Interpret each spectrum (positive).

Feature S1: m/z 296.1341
71.0492 (I=13) C4H7O+; 84.0810 (I=4); 96.0445 (I=3); 97.0286 (I=9) C5H5O2+ (C6H17NO6 lost); 98.0601 (I=10) C5H8NO+ (C6H14O7 lost); 112.0395 (I=3); 128.0701 (I=3); 134.0449 (I=7) C4H8NO4+ (C7H14O4 lost); 134.0820 (I=5) C5H12NO3+ (C6H10O5 lost); 140.0706 (I=7) C7H10NO2+ (C4H12O6 lost); 146.0448 (I=7) C5H8NO4+ (C6H14O4 lost); 158.0814 (I=6) C7H12NO3+ (C4H10O5 lost); 212.0557 (I=4); 260.0753 (I=14); 260.1138 (I=23) C11H18NO6+ (2 H2O lost); 278.0876 (I=54); 278.1237 (I=100) C11H20NO7+ (H2O lost); 296.1341 (I=52) precursor
The ion is C11H22NO8+. This ion alone may not settle the call. (p = 0.91). tR 81 s.

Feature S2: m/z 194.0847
56.0499 (I=3) C3H6N+ (C4H10O3S lost); 58.0656 (I=5) C3H8N+ (C4H8O3S lost); 74.0601 (I=1) C3H8NO+ (C4H8O2S lost); 84.0810 (I=19) C5H10N+ (C2H6O3S lost); 86.0965 (I=3) C5H12N+ (C2H4O3S lost); 102.0552 (I=100) C4H8NO2+ (C3H8OS lost); 107.0491 (I=1) C7H7O+ (H9NO2S lost); 130.0865 (I=32) C6H12NO2+ (CH4OS lost); 135.0445 (I=3); 149.0267 (I=8) C5H9O3S+ (C2H7N lost); 194.0850 (I=24) precursor
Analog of Methionine sulfoxide (C[S+]([O-])CCC(N)C(=O)O); mass difference +28.0313, +C2H4. Formula C7H15NO3S, [M+H]+. Treat the relationship as a lead only. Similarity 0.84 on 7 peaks. tR 87 s.

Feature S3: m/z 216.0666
86.0966 (I=14) C5H12N+ (C2H3NaO3S lost); 152.0683 (I=100) C6H11NNaO2+ (CH4OS lost); 156.0924 (I=7); 216.0677 (I=80) precursor
C7H15NNaO3S+; most likely C7H15NO3S as [M+Na]+. No structure assigned. This ion alone may not settle the call. (p = 0.91). tR 88 s.

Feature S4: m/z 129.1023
55.9349 (I=24); 56.0499 (I=15) C3H6N+ (C3H7NO lost); 56.9651 (I=6); 84.0446 (I=100) C4H6NO+ (C2H7N lost); 87.9936 (I=3); 101.0248 (I=4); 102.9090 (I=3); 108.8510 (I=3)
The ion is C6H13N2O+. Possibly formed in the source. (p = 1.00). tR 134 s.

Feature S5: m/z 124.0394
51.0458 (I=1); 60.9866 (I=1); 78.0341 (I=3) C5H4N+ (CH2O2 lost); 78.9972 (I=2); 80.0497 (I=13) C5H6N+ (CO2 lost); 96.0445 (I=9) C5H6NO+ (CO lost); 97.0071 (I=1); 122.0193 (I=1); 124.0395 (I=100) precursor
The ion is C6H6NO2+. Likely class: Pyridines and derivatives. (p = 1.00). tR 134 s.

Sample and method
Species: Camellia sinensis
Instrument: Thermo Q-Exactive Focus
Preparation in this study: Tea extracts and fungal cultures analysed by LC-MS/MS on a Thermo Q-Exactive Focus; technical injections of each product.
Sample: time: 1 years storage; material: dark tea leaves; treatment: Dark brick tea; factory: Hunan Baishaxi Tea Factory Co. Ltd
Dataset: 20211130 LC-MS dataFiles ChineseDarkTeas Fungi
